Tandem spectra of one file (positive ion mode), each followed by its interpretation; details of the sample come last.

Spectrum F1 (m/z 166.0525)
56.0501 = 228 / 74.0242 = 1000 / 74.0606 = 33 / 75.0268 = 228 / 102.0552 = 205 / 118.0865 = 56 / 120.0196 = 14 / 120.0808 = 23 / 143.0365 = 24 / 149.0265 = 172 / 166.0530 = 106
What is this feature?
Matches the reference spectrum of Methionine sulfoxide. Formula C5H11NO3S, ion [M+H]+, structure CS(=O)CCC(N)C(=O)O. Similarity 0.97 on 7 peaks. It comes off at 8.7 min.

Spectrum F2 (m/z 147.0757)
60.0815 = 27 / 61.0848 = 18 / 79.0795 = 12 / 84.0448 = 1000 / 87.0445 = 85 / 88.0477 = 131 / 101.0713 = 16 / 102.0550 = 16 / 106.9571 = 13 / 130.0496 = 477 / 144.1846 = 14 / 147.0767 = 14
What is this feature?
C5H10N2O3, seen as [M+H]+; assigned to Glutamine, NC(=O)CCC(N)C(=O)O. (p = 0.90). It comes off at 9.3 min.
Chance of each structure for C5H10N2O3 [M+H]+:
- 0.90 Glutamine, NC(=O)CCC(N)C(=O)O
- 0.10 something else

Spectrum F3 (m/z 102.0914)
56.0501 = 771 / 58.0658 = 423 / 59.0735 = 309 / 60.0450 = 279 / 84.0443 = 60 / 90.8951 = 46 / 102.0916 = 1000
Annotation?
Fragments: 58.0658 C3H8N+, 56.0501 C3H6N+. Ion formula C5H12NO+; adduct and structure open. Possibly formed in the source. (p = 1.00). It comes off at 8.8 min.

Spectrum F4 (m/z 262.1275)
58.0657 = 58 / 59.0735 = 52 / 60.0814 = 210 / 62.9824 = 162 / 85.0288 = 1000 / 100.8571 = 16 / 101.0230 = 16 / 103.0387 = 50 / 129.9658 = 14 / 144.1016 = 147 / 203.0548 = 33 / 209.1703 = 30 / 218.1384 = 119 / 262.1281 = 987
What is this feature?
CAR 4:1;O2, C11H19NO6, [M+H]+; acylcarnitine by its class-specific fragments. It comes off at 9.4 min.

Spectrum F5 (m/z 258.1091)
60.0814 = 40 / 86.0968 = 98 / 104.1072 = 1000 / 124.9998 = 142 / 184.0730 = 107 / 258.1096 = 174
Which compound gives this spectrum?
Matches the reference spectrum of Glycero-3-phosphocholine. Formula C8H21NO6P, ion [M]+, structure C[N+](C)(C)CCOP(=O)(O)OCC(O)CO. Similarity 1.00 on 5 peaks. It comes off at 9.6 min.

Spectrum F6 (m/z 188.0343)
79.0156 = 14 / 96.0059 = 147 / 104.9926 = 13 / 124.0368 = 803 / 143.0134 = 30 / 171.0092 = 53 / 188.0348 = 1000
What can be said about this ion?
C5H11NO3S, seen as [M+Na]+; assigned to Methionine sulfoxide, C[S+]([O-])CCC(N)C(=O)O. (p = 0.93). It comes off at 8.7 min.
Chance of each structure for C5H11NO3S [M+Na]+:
- 0.93 Methionine sulfoxide, C[S+]([O-])CCC(N)C(=O)O
- 0.07 something else

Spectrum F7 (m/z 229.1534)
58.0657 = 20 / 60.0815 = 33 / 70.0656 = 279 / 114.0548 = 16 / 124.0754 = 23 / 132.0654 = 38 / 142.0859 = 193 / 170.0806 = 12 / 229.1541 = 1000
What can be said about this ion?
Fragment formulas: 142.0859 C7H12NO2+, 132.0654 C5H10NO3+, 124.0754 C7H10NO+, 70.0656 C4H8N+, 60.0815 C3H10N+, 58.0657 C3H8N+. Ion formula C11H21N2O3+; adduct and structure open. Likely class: Carboxylic acids and derivatives. (p = 0.99). It comes off at 9.1 min.
Chance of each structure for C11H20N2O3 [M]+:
- 0.30 Tmap, CC(C(=O)N1CCCC1C(=O)[O-])[N+](C)(C)C
- 0.70 something else

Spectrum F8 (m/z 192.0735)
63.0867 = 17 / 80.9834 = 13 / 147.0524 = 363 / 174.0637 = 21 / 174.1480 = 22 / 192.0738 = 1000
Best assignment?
C7H11N3NaO2+; most likely C7H11N3O2 as [M+Na]+. No structure assigned. (p = 0.94). It comes off at 8.7 min.
Chance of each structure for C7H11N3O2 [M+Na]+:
- 0.38 1-Methyl-L-histidine, Cn1cnc(CC(N)C(=O)O)c1
- 0.06 3-methylhistidine, Cn1cncc1CC(N)C(=O)O
- 0.56 something else

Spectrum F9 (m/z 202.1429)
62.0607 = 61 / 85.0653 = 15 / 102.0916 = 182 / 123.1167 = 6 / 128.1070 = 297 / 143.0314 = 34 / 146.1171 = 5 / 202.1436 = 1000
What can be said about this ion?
Ion formula C10H20NO3+; adduct and structure open. (p = 1.00). It comes off at 8.9 min.

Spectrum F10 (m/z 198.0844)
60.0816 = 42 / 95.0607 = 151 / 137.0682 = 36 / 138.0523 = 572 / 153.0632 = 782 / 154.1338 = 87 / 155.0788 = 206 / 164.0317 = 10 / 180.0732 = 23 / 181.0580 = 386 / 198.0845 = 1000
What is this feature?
[M+Na]+ of Citrulline (C6H13N3O3); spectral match. NC(=O)NCCCC(N)C(=O)O. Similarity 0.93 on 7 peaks. It comes off at 9.6 min.

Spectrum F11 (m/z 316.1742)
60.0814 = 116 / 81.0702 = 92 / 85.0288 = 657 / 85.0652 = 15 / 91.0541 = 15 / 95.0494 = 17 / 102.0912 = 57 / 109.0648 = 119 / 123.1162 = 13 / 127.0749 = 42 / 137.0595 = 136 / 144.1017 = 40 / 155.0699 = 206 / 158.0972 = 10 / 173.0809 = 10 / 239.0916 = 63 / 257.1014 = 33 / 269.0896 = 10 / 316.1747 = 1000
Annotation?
Fragment formulas: 155.0699 C8H11O3+, 137.0595 C8H9O2+, 85.0288 C4H5O2+. CAR 8:2;O2, C15H25NO6, [M+H]+; acylcarnitine by its class-specific fragments. It comes off at 9.5 min.

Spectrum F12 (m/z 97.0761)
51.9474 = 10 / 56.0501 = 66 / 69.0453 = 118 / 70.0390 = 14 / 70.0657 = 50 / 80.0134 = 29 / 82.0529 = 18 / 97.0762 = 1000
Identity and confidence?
Ion formula C5H9N2+; adduct and structure open. (p = 1.00). It comes off at 9.1 min.

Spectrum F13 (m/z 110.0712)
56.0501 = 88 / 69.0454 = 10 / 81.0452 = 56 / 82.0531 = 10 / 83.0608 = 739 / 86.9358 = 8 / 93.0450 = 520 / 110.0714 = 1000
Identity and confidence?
Peaks explained: 93.0450 C5H5N2+, 83.0608 C4H7N2+, 81.0452 C4H5N2+, 56.0501 C3H6N+. C5H8N3+; most likely C5H7N3 as [M+H]+. No structure assigned. (p = 0.91). It comes off at 9.4 min.
Chance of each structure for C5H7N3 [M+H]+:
- 0.07 2-(1H-imidazol-5-yl)ethenamine, NC=Cc1cnc[nH]1
- 0.04 3,4-diaminopyridine, N=c1cc[nH]cc1N
- 0.89 something else

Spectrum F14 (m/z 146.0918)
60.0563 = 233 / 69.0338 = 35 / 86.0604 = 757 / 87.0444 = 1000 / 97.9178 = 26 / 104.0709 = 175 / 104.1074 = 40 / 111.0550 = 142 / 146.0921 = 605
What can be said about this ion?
Fragments: 111.0550 C5H7N2O+, 104.0709 C4H10NO2+, 87.0444 C4H7O2+, 86.0604 C4H8NO+. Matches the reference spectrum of 4-guanidinobutanoic acid. Formula C5H11N3O2, ion [M+H]+, structure N=C(N)NCCCC(=O)O. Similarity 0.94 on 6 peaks. It comes off at 8.6 min.

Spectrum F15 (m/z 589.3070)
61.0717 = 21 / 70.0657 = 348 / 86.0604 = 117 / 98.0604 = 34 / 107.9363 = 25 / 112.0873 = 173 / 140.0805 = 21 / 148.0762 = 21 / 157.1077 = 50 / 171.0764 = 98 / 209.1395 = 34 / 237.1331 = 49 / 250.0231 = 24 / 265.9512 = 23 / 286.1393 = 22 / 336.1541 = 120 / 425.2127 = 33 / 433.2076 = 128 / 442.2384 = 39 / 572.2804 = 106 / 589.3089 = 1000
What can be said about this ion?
C27H41N8O7+; most likely C27H40N8O7 as [M+H]+. No structure assigned. Likely class: Polypeptides. (p = 0.98). It comes off at 8.8 min.
Chance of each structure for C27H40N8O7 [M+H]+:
- 0.15 N=C(N)NCCCC(N)C(=O)N1CCCC1C(=O)N1CC(O)CC1C(=O)NCC(=O)NC(Cc1ccccc1)C(=O)O (in silico)
- 0.85 something else

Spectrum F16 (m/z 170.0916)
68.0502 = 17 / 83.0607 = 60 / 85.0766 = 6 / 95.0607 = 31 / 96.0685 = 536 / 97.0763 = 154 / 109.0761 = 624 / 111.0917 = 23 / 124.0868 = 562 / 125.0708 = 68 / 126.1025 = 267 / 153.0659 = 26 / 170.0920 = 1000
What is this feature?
C7H12N3O2+; most likely C7H11N3O2 as [M+H]+. No structure assigned. (p = 1.00). It comes off at 9.3 min.
Chance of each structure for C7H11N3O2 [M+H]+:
- 0.46 3-methylhistidine, Cn1cncc1CC(N)C(=O)O
- 0.19 1-Methyl-L-histidine, Cn1cnc(CC(N)C(=O)O)c1
- 0.35 something else

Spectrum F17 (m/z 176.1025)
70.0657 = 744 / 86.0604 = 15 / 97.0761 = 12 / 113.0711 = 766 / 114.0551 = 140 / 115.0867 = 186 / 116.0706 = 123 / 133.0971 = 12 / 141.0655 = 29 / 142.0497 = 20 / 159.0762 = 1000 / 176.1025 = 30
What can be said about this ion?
C6H13N3O3, seen as [M+H]+. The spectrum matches Citrulline, NC(=O)NCCCC(N)C(=O)O (MSI level 2). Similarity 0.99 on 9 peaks. It comes off at 9.6 min.

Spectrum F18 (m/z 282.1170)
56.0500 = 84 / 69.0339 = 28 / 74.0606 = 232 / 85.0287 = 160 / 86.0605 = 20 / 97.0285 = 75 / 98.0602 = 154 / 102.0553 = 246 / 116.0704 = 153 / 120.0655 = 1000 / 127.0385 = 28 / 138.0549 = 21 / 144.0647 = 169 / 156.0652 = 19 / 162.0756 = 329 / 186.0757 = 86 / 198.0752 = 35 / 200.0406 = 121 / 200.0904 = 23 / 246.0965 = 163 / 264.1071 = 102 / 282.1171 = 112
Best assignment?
Ion formula C10H20NO8+; adduct and structure open. (p = 0.99). It comes off at 9.3 min.

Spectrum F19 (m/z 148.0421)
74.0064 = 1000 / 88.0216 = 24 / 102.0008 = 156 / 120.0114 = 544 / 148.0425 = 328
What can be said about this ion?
Ion formula C5H10NO2S+; adduct and structure open. Likely class: Carboxylic acids and derivatives. (p = 0.99). It comes off at 8.9 min.
Chance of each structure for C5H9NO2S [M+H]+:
- 0.14 ethyl 2-(methylamino)-2-sulfanylideneacetate, CCOC(=O)C(=S)NC
- 0.86 something else

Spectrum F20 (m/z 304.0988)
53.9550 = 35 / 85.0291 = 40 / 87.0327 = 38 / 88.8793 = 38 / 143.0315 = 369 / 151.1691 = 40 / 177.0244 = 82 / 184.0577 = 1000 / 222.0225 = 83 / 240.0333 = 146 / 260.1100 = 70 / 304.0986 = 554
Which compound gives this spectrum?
Ion formula C10H19NNaO8+; adduct and structure open. (p = 0.94). It comes off at 9.3 min.

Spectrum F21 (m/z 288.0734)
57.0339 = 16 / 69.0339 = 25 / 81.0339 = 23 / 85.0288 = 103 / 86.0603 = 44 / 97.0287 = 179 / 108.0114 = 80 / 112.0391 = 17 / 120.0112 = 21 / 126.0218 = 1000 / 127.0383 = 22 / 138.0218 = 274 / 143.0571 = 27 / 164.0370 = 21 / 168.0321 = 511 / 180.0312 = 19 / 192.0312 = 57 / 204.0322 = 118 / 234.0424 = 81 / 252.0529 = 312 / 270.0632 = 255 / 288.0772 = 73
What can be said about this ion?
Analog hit: a known compound | O=S(=O)(O)CCNCC(O)C(O)C(O)CO | [M+H]+ | delta +27.9949 | +CO. That gives C8H17NO8S ([M+H]+). Treat the relationship as a lead only. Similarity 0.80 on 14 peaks. It comes off at 8.8 min.

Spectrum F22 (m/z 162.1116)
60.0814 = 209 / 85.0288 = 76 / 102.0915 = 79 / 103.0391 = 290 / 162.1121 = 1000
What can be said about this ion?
Ion formula C7H16NO3+; adduct and structure open. (p = 1.00). It comes off at 9.1 min.

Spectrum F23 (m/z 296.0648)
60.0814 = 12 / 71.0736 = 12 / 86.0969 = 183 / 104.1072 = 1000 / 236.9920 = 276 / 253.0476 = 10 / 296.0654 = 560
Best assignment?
C8H20NO6P, seen as [M+K]+; assigned to Glycero-3-phosphocholine, C[N+](C)(C)CCOP(=O)([O-])OCC(O)CO. (p = 0.95). It comes off at 9.6 min.
Chance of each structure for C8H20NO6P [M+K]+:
- 0.95 Glycero-3-phosphocholine, C[N+](C)(C)CCOP(=O)([O-])OCC(O)CO
- 0.05 something else

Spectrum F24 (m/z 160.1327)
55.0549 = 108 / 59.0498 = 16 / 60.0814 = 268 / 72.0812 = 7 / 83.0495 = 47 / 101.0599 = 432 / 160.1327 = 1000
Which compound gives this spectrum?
Assigned ions: 101.0599 C5H9O2+, 83.0495 C5H7O+, 60.0814 C3H10N+, 55.0549 C4H7+. Ion formula C8H18NO2+; adduct and structure open. (p = 1.00). It comes off at 9.5 min.

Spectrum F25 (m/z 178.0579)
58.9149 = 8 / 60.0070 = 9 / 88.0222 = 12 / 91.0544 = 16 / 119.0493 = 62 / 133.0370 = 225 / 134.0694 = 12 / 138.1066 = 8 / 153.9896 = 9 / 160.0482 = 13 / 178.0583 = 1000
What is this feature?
Fragments: 160.0482 C6H7N3NaO+, 134.0694 C5H9N3Na+, 133.0370 C5H6N2NaO+. C6H9N3NaO2+; most likely C6H9N3O2 as [M+Na]+. No structure assigned. (p = 0.98). It comes off at 9.4 min.
Chance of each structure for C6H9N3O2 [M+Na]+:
- 0.46 histidine, NC(Cc1c[nH]cn1)C(=O)O
- 0.54 something else

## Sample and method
Species: Homo sapiens
MS platform: Q-Exactive HF
Sample metadata: treatment: before mindfulness training (control); time: before training
Data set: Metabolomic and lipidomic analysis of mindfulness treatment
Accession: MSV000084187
